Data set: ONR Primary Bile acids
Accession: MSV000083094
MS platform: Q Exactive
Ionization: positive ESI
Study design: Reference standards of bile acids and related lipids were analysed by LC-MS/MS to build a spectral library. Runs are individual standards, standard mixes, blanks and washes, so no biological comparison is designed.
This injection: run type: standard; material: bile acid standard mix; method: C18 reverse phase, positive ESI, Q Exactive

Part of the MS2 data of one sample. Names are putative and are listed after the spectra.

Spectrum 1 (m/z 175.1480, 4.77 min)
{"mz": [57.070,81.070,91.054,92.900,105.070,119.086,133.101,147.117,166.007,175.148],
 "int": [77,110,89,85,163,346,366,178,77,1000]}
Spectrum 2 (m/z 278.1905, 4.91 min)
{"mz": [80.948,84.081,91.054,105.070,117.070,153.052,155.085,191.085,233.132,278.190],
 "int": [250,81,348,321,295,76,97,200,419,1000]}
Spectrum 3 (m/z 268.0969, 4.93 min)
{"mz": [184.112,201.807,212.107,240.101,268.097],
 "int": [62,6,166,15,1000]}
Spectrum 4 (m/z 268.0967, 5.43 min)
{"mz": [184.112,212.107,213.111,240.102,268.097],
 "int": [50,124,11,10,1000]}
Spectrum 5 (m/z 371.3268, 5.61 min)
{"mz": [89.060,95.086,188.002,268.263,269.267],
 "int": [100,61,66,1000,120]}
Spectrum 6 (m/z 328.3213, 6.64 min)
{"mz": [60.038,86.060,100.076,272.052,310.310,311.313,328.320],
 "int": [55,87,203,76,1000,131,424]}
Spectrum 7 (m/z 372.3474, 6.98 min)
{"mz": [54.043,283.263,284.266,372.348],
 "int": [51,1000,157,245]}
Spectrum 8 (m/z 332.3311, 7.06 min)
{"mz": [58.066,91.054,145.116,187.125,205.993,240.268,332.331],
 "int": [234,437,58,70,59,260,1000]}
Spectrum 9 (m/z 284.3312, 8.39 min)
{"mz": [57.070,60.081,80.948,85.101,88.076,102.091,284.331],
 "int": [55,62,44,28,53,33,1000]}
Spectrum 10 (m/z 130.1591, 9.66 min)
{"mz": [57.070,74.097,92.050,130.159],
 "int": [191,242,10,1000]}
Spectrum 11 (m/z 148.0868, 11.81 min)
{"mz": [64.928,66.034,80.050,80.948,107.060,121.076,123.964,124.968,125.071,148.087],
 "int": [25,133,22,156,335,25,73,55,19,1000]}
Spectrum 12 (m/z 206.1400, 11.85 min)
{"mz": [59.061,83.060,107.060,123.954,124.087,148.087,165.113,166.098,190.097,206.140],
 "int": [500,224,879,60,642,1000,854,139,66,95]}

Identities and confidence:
1 (175.1480): Composition C13H19+; not identified further.
Possible structures for C13H20O [M+H-H2O]+ (probability): 2,5,5-trimethyl-1,3,6,7-tetrahydronaphthalen-2-ol, CC1(O)CC=C2C(=CCCC2(C)C)C1 0.12 | CC1=CC2=CC(O)CC(C)(C)C2CC1 (in silico) 0.03 | not listed 0.85
2 (278.1905): Fragment formulas: 233.132 C18H17+, 117.070 C9H9+, 105.070 C8H9+, 91.054 C7H7+. Composition C20H24N+; not identified further. Estimated probability 1.00.
3 (268.0969): Composition C16H14NO3+; not identified further. Likely class: Coumarins and derivatives.
Possible structures (probability): Coumarin 343, O=C(O)c1cc2cc3c4c(c2oc1=O)CCCN4CCC3 as [M+H-H2O]+ 0.30 | Cc1cc(=O)oc2c1c(=O)n1c3c(cccc23)CCC1 as [M+H]+ 0.04 | not listed 0.66
4 (268.0967): Main product ions: 240.102 C15H14NO2+, 212.107 C14H14NO+, 184.112 C13H14N+. Composition C16H14NO3+; not identified further. Likely class: Coumarins and derivatives. Estimated probability 0.99.
Possible structures for C16H15NO4 [M+H-H2O]+ (probability): Coumarin 343, O=C(O)c1cc2cc3c4c(c2oc1=O)CCCN4CCC3 0.30 | not listed 0.70
5 (371.3268): Composition C21H43N2O3+; not identified further.
6 (328.3213): Assigned ions: 310.310 C20H40NO+, 100.076 C5H10NO+. C20H42NO2+; most likely C20H41NO2 as [M+H]+. No structure assigned. Estimated probability 0.86.
7 (372.3474): Composition C22H46NO3+; not identified further.
8 (332.3311): Peaks explained: 240.268 C16H34N+, 91.054 C7H7+, 58.066 C3H8N+. [M]+ of C23H42N: Benzyl-dimethyl-tetradecylammonium, CCCCCCCCCCCCCC[N+](C)(C)Cc1ccccc1, or an isomer much like it. Likely class: Benzene and substituted derivatives. Estimated probability 0.95.
Possible structures for C23H42N [M]+ (probability): Benzyl-dimethyl-tetradecylammonium, CCCCCCCCCCCCCC[N+](C)(C)Cc1ccccc1 0.95 | not listed 0.05
9 (284.3312): Fragment formulas: 85.101 C6H13+, 60.081 C3H10N+, 57.070 C4H9+. Composition C19H42N+; not identified further. Likely class: Organonitrogen compounds. Estimated probability 1.00.
10 (130.1591): Composition C8H20N+; not identified further. Likely class: Organonitrogen compounds.
11 (148.0868): Fragments: 107.060 C6H7N2+, 66.034 C4H4N+. Composition C8H10N3+; not identified further. Estimated probability 1.00.
12 (206.1400): Composition C10H16N5+; not identified further.
